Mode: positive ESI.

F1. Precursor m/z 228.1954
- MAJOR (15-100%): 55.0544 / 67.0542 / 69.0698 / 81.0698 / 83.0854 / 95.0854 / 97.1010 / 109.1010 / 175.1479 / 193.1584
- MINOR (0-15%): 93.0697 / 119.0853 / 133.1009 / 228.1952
Main product ions: 175.1479 C13H19+, 109.1010 C8H13+, 95.0854 C7H11+, 83.0854 C6H11+, 81.0698 C6H9+, 67.0542 C5H7+. Composition C13H26NO2+; not identified further. Retention time: 5.7 min.

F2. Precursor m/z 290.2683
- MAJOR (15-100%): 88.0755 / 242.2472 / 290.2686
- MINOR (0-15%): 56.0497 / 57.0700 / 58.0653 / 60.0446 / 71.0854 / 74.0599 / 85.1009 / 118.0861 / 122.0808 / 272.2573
Peaks explained: 242.2472 C15H32NO+, 118.0861 C5H12NO2+, 88.0755 C4H10NO+, 74.0599 C3H8NO+, 57.0700 C4H9+, 56.0497 C3H6N+. Composition C16H36NO3+; not identified further. Class: Organonitrogen compounds. Retention time: 5.7 min.

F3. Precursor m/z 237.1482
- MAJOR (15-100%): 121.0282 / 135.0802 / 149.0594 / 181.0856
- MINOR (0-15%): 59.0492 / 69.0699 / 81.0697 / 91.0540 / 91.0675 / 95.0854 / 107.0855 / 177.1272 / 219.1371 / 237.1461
Composition C14H21O3+; not identified further. Retention time: 5.7 min.

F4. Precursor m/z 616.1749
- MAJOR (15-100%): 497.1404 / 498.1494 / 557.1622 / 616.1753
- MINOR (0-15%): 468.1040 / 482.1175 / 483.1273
Unknown. Retention time: 5.8 min.

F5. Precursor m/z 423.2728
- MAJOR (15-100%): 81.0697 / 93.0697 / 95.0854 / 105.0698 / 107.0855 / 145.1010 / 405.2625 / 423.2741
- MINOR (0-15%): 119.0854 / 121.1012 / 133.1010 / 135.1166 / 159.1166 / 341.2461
Likely formula C24H38O6 ([M+H]+, ion C24H39O6+). Retention time: 5.6 min.

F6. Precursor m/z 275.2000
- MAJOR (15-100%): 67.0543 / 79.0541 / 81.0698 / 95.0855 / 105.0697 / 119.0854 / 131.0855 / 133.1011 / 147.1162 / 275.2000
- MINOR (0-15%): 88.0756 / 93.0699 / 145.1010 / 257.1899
Peaks explained: 119.0854 C9H11+, 105.0697 C8H9+. The ion is best explained as C18H27O2+. Retention time: 5.8 min.

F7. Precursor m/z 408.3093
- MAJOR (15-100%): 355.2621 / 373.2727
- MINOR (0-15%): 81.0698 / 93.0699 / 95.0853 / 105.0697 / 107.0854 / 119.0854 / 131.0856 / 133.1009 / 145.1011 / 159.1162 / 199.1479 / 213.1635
Fragments: 373.2727 C24H37O3+, 355.2621 C24H35O2+, 105.0697 C8H9+. Composition C24H42NO4+; not identified further. Class: Steroids and steroid derivatives. Retention time: 5.8 min.
Ranked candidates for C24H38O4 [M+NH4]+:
Apocholic acid, CC(CCC(=O)O)C1CCC2=C3CCC4CC(O)CCC4(C)C3CC(O)C21C (0.37)
7alpha-hydroxy-3-oxo-5beta-cholan-24-oate, CC(CCC(=O)O)C1CCC2C3C(O)CC4CC(=O)CCC4(C)C3CCC12C (0.07)
other (0.56)

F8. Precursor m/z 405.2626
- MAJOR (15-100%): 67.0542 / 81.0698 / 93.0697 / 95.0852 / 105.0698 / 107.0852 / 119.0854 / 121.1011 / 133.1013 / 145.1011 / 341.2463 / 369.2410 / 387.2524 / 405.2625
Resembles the [M+H-H2O]+ spectrum of cholic acid (CC(CCC(=O)O)C1CCC2C3C(O)CC4CC(O)CCC4(C)C3CC(O)C12C, m/z 391.2843); the precursor differs by +O -H2. Ion formula C24H37O5+. The scaffold is a hypothesis. Possibly an in-source product of F5. Retention time: 5.7 min.

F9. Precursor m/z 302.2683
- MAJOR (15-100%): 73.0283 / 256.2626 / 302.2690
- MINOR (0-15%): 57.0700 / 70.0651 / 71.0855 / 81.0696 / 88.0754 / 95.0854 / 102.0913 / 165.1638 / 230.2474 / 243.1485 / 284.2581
Likely formula C17H35NO3 ([M+H]+, ion C17H36NO3+). Retention time: 5.8 min.

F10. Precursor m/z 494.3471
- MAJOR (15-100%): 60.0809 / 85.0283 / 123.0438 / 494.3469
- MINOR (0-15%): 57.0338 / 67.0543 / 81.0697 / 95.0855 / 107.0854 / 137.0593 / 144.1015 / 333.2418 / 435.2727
Fragments are those of a acylcarnitine. Mass fits CAR 21:4;O2, C28H47NO6, as [M+H]+. Retention time: 5.7 min.

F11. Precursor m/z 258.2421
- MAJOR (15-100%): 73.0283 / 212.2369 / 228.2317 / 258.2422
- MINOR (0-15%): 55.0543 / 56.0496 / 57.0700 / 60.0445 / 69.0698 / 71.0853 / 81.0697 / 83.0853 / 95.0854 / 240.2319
Composition C15H32NO2+; not identified further. Retention time: 5.8 min.

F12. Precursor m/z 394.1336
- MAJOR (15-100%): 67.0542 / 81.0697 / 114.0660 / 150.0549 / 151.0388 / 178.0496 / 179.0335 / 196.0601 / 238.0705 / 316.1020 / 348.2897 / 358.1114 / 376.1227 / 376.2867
Composition C15H24NO11+; not identified further. Retention time: 5.7 min.

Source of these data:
Organism or sample type: Mus musculus
Acquired on: Q Exactive
This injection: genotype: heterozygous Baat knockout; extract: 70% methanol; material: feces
Data set: BAAT knockout mouse metabolome
Repository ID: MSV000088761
